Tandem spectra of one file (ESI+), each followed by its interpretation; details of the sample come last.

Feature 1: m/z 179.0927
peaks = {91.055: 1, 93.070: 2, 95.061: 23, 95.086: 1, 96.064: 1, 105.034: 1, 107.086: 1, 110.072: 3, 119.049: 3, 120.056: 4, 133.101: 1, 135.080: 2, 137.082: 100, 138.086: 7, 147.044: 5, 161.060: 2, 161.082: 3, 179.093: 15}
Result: Ion formula probably C8H11N4O+. Estimated probability 0.80. RT 3 s.
Fragment ions: 95.061: C5H7N2+ (loss of C3H4N2O); 137.082: C6H9N4+ (loss of C2H2O); 179.093: C8H11N4O+ precursor

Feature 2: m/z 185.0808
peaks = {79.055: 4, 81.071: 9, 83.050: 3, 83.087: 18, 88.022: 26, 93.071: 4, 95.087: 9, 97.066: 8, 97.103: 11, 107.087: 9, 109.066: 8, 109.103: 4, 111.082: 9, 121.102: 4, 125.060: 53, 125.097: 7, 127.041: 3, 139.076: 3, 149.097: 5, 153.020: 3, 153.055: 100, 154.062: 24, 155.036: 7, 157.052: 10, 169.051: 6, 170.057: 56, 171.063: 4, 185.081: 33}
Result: Likely formula C9H12O4 ([M+H]+, ion C9H13O4+). Estimated probability 0.99. RT 4 s.
Fragment ions: 125.060: C7H9O2+ (loss of C2H4O2); 153.055: C8H9O3+ (loss of CH4O); 154.062: C8H10O3+•; 169.051: C8H9O4+ (loss of CH4); 170.057: C8H10O4+•; 185.081: C9H13O4+ precursor

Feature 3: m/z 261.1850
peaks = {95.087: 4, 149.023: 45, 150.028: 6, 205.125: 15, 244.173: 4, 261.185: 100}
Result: Unknown. RT 5 s.

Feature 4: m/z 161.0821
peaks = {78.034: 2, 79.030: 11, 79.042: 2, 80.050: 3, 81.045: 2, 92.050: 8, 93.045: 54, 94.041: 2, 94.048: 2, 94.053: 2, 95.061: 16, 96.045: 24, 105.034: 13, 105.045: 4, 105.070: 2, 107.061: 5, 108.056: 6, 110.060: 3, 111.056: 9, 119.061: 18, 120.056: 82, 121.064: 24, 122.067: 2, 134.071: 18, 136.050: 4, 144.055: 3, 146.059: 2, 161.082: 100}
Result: Ion formula C8H9N4+; adduct and structure open. Estimated probability 0.97. RT 8 s.
Fragment ions: 79.030: C4H3N2+ (loss of C4H6N2); 80.050: C5H6N+ (loss of C3H3N3); 92.050: C6H6N+ (loss of C2H3N3); 93.045: C5H5N2+ (loss of C3H4N2); 95.061: C5H7N2+ (loss of C3H2N2); 105.045: C6H5N2+ (loss of C2H4N2); 107.061: C6H7N2+ (loss of C2H2N2); 108.056: C5H6N3+ (loss of C3H3N); 119.061: C7H7N2+ (loss of CH2N2); 120.056: C6H6N3+ (loss of C2H3N); 121.064: C6H7N3+•; 134.071: C7H8N3+ (loss of HCN); 144.055: C8H6N3+ (loss of NH3); 161.082: C8H9N4+ precursor

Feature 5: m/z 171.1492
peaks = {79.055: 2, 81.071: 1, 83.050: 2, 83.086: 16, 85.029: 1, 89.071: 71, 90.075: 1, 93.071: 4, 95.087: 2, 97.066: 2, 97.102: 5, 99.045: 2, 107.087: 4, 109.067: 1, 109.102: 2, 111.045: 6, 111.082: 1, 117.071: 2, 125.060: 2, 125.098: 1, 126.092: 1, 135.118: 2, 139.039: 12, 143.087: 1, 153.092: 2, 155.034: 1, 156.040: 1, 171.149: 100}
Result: Likely formula C9H18N2O ([M+H]+, ion C9H19N2O+). Estimated probability 0.91. RT 24 s.
Fragment ions: 83.086: C6H11+ (loss of C3H8N2O); 89.071: C3H9N2O+ (loss of C6H10); 171.149: C9H19N2O+ precursor
Candidates for C9H18N2O [M+H]+, with the chance of each: 3-Cyclohexyl-1,1-dimethylurea, CN(C)C(=O)NC1CCCCC1, p=0.25; 1-Cyclohexyl-3-ethylurea, CCNC(=O)NC1CCCCC1, p=0.05; other, p=0.70

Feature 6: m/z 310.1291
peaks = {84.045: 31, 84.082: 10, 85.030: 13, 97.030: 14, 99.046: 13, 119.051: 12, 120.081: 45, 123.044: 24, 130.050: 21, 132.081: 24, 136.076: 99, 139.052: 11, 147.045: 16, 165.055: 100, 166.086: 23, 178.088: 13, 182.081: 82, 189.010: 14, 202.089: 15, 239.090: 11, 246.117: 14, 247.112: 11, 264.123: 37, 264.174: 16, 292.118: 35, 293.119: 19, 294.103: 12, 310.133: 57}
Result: No annotation. RT 35 s.

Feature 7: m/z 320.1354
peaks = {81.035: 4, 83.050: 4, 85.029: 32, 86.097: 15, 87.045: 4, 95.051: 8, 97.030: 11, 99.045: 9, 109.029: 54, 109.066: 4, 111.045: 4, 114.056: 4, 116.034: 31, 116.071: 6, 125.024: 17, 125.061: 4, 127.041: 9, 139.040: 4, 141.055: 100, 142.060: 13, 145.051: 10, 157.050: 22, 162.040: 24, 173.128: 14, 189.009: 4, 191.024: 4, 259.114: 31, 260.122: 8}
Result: Ion formula C13H22NO8+; adduct and structure open. Likely class: Organooxygen compounds. Estimated probability 1.00. RT 35 s.
Fragment ions: 85.029: C4H5O2+; 99.045: C5H7O2+; 109.029: C6H5O2+; 109.066: C7H9O+; 125.024: C6H5O3+ (loss of C7H17NO5); 141.055: C7H9O3+ (loss of C6H13NO5); 157.050: C7H9O4+ (loss of C6H13NO4); 162.040: C5H8NO5+ (loss of C8H14O3)

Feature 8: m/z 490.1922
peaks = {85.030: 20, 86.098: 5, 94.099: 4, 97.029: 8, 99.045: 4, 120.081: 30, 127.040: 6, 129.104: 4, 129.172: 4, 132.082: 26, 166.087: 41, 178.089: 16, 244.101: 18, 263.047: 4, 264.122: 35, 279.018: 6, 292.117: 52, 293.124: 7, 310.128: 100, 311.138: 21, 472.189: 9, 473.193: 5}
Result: Likely formula C21H31NO12 ([M+H]+, ion C21H32NO12+). Likely class: Carboxylic acids and derivatives. Estimated probability 0.97. RT 36 s.
Fragment ions: 86.098: C5H12N+; 97.029: C5H5O2+; 120.081: C8H10N+; 127.040: C6H7O3+; 166.087: C9H12NO2+; 264.122: C14H18NO4+; 292.117: C15H18NO5+ (loss of C6H14O7); 293.124: C12H21O8+ (loss of C9H11NO4); 310.128: C15H20NO6+ (loss of C6H12O6); 311.138: C15H21NO6+•
Candidates for C21H31NO12 [M+H]+, with the chance of each: O=C(O)C(Cc1ccccc1)NCC1(O)OCC(O)C(OC2OC(CO)C(O)C(O)C2O)C1O, p=0.24; O=C(O)C(Cc1ccccc1)NCC1(O)OC(CO)C(OC2OC(CO)C(O)C(O)C2O)C1O (in silico), p=0.06; other, p=0.70

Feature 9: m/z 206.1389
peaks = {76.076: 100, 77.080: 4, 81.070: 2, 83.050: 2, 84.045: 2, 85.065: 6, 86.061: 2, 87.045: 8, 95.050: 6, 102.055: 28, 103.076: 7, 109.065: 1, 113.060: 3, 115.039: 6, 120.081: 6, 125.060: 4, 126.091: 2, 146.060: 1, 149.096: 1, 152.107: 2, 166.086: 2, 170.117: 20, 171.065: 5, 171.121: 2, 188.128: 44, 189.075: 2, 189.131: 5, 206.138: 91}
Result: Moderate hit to Dexpanthenol, CC(C)(CO)C(O)C(=O)NCCCO; C9H19NO4 as [M+H]+. The formula is firmer than the structure. Belongs to Lipids and lipid-like molecules > Fatty Acyls. RT 37 s.
Fragment ions: 76.076: C3H10NO+ (loss of C6H10O3); 84.045: C4H6NO+ (loss of C5H14O3); 85.065: C5H9O+ (loss of C4H11NO3); 86.061: C4H8NO+ (loss of C5H12O3); 95.050: C6H7O+ (loss of C3H13NO3); 102.055: C4H8NO2+ (loss of C5H12O2); 103.076: C5H11O2+ (loss of C4H9NO2); 113.060: C6H9O2+ (loss of C3H11NO2); 152.107: C9H14NO+ (loss of 3 H2O); 170.117: C9H16NO2+ (loss of 2 H2O); 188.128: C9H18NO3+ (loss of H2O); 206.138: C9H20NO4+ precursor

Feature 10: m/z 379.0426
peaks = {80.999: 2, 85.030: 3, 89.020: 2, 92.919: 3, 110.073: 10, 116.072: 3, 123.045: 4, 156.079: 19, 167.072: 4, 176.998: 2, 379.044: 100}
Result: No annotation. RT 44 s.

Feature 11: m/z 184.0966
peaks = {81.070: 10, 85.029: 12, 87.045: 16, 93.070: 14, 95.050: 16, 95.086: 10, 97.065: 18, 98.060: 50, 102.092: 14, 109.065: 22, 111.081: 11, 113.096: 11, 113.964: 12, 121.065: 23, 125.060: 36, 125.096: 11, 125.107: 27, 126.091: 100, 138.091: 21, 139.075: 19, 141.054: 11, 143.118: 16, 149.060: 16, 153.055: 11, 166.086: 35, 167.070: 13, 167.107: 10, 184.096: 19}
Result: Ion formula C9H14NO3+; adduct and structure open. Estimated probability 0.99. RT 48 s.
Fragment ions: 81.070: C6H9+ (loss of C3H5NO3); 85.029: C4H5O2+ (loss of C5H9NO); 87.045: C4H7O2+ (loss of C5H7NO); 93.070: C7H9+ (loss of C2H5NO3); 95.050: C6H7O+ (loss of C3H7NO2); 95.086: C7H11+ (loss of C2H3NO3); 97.065: C6H9O+ (loss of C3H5NO2); 98.060: C5H8NO+ (loss of C4H6O2); 102.092: C5H12NO+ (loss of C4H2O2); 109.065: C7H9O+ (loss of C2H5NO2); 111.081: C7H11O+ (loss of C2H3NO2); 113.096: C7H13O+ (loss of C2HNO2); 121.065: C8H9O+ (loss of CH5NO2); 125.060: C7H9O2+ (loss of C2H5NO); 126.091: C7H12NO+ (loss of C2H2O2); 138.091: C8H12NO+ (loss of CH2O2); 139.075: C8H11O2+ (loss of CH3NO); 141.054: C7H9O3+ (loss of C2H5N); 149.060: C9H9O2+ (loss of H2O + NH3); 153.055: C8H9O3+ (loss of CH5N); 166.086: C9H12NO2+ (loss of H2O); 167.070: C9H11O3+ (loss of NH3); 184.096: C9H14NO3+ precursor

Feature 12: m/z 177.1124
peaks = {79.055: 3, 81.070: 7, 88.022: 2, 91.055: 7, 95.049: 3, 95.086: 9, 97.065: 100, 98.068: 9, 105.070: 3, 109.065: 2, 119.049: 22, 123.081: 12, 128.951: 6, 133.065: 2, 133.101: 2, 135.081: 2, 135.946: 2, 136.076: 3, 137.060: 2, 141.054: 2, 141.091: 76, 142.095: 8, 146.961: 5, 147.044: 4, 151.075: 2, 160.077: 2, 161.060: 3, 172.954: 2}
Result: Likely formula C8H16O4 ([M+H]+, ion C8H17O4+). Estimated probability 0.97. RT 49 s.
Fragment ions: 81.070: C6H9+ (loss of C2H8O4); 91.055: C7H7+ (loss of CH10O4); 95.086: C7H11+ (loss of CH6O4); 97.065: C6H9O+ (loss of C2H8O3); 141.091: C8H13O2+ (loss of 2 H2O)
Candidates for C8H16O4 [M+H]+, with the chance of each: CC(O)C1(O)CCC(O)OC1C (in silico), p=0.18; 2,3-Dihydropyrenophorolic acid, CC(O)CCC(O)CCC(=O)O, p=0.04; other, p=0.78

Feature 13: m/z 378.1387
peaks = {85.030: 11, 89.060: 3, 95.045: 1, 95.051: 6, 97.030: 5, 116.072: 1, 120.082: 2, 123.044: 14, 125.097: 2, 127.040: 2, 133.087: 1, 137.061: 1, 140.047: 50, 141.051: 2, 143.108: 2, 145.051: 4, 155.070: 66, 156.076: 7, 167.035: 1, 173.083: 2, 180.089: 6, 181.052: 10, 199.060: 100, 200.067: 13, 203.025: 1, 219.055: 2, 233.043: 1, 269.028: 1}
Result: Glucosyringic acid, COc1cc(C(=O)O)cc(OC)c1OC1OC(CO)C(O)C(O)C1O or a close isomer (C15H20O10, [M+NH4]+). Likely class: Tannins. Estimated probability 0.94. RT 58 s.
Fragment ions: 123.044: C7H7O2+; 140.047: C7H8O3+•; 155.070: C8H11O3+; 199.060: C9H11O5+ (loss of C6H13NO5)
Candidates for C15H20O10 [M+NH4]+, with the chance of each: Glucosyringic acid, COc1cc(C(=O)O)cc(OC)c1OC1OC(CO)C(O)C(O)C1O, p=0.40; Benzoic acid + 1O, 2MeO, O-Hex, COc1cc(C(=O)OC2OC(CO)C(O)C(O)C2O)cc(OC)c1O, p=0.12; other, p=0.48

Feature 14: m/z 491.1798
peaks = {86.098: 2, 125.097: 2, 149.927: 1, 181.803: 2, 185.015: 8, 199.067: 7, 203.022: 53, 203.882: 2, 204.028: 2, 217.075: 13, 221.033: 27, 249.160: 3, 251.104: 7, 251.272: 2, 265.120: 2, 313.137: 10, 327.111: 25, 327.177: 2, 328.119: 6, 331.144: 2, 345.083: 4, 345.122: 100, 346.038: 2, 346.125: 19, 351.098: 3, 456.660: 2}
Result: Unknown. RT 59 s.

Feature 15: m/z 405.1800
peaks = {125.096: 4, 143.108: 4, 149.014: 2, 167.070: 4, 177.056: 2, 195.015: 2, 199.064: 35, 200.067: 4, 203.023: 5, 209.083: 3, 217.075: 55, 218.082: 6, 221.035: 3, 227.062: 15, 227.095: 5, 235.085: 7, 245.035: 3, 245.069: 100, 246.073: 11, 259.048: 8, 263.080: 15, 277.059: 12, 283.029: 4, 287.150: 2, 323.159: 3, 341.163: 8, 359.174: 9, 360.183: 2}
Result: Unassigned. RT 60 s.

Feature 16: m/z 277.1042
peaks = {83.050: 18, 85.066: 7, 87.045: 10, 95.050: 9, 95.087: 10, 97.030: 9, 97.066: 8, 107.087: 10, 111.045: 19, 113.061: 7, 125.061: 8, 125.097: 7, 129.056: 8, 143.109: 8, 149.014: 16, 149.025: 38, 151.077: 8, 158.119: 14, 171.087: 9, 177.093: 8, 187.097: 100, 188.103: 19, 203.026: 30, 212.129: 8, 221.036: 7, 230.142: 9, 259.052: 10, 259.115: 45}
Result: Not annotated. RT 61 s.

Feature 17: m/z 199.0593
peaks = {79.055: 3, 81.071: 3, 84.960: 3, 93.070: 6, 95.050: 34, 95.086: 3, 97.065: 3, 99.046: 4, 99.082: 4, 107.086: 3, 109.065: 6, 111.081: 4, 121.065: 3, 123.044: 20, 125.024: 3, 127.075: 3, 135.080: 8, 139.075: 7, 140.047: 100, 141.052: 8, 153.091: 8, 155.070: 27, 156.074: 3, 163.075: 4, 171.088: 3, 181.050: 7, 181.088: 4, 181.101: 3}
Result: Tentative: Syringic acid (C9H10O5, [M+H]+), COc1cc(C(=O)O)cc(OC)c1O, or a close isomer. RT 63 s.
Fragment ions: 95.050: C6H7O+ (loss of C3H4O4); 97.065: C6H9O+ (loss of C3H2O4); 121.065: C8H9O+ (loss of CH2O4); 123.044: C7H7O2+ (loss of C2H4O3); 125.024: C6H5O3+ (loss of C3H6O2); 140.047: C7H8O3+•; 155.070: C8H11O3+ (loss of CO2); 181.050: C9H9O4+ (loss of H2O)

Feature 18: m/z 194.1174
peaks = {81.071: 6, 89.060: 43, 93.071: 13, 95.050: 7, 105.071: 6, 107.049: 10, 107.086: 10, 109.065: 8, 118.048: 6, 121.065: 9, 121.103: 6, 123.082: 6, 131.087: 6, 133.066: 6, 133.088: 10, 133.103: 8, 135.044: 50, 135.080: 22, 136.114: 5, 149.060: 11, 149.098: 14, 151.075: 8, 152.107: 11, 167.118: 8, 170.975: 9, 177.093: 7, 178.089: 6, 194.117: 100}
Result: Ion formula C11H16NO2+; adduct and structure open. Estimated probability 0.99. RT 69 s.
Fragment ions: 107.049: C7H7O+ (loss of C4H9NO); 107.086: C8H11+ (loss of C3H5NO2); 109.065: C7H9O+ (loss of C4H7NO); 121.065: C8H9O+ (loss of C3H7NO); 135.044: C8H7O2+ (loss of C3H9N); 149.060: C9H9O2+ (loss of C2H7N); 151.075: C9H11O2+ (loss of C2H5N); 152.107: C9H14NO+ (loss of C2H2O); 194.117: C11H16NO2+ precursor

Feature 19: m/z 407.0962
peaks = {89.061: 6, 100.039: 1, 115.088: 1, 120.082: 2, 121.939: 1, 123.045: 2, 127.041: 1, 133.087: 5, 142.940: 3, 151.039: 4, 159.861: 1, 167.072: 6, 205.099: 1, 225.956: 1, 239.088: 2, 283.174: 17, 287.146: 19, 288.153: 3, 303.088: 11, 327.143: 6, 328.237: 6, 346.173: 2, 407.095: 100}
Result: Unknown. RT 71 s.

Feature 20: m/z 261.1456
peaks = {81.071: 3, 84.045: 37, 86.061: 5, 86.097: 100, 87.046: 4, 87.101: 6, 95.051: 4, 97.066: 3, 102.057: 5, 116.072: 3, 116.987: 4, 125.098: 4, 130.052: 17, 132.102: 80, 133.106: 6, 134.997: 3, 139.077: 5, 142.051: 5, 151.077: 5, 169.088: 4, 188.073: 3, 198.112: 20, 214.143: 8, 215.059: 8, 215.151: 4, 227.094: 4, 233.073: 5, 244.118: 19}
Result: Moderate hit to gamma-Glutamylleucine, N(C(=O)CCC(N)C(=O)O)C(CC(C)C)C(=O)O; C11H20N2O5 as [M+H]+. The formula is firmer than the structure. Belongs to Carboxylic acids and derivatives. RT 72 s.
Fragment ions: 84.045: C4H6NO+ (loss of C7H15NO4); 86.061: C4H8NO+ (loss of C7H13NO4); 86.097: C5H12N+ (loss of C6H9NO5); 132.102: C6H14NO2+ (loss of C5H7NO3); 198.112: C10H16NO3+ (loss of CH5NO2); 244.118: C11H18NO5+ (loss of NH3)

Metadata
Source given for the study: environmental samples
MS platform: Q-Exactive
Preparation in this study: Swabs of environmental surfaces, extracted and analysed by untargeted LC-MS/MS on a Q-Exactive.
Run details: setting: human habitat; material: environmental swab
Project: MS Human Habitat Group 2
Accession: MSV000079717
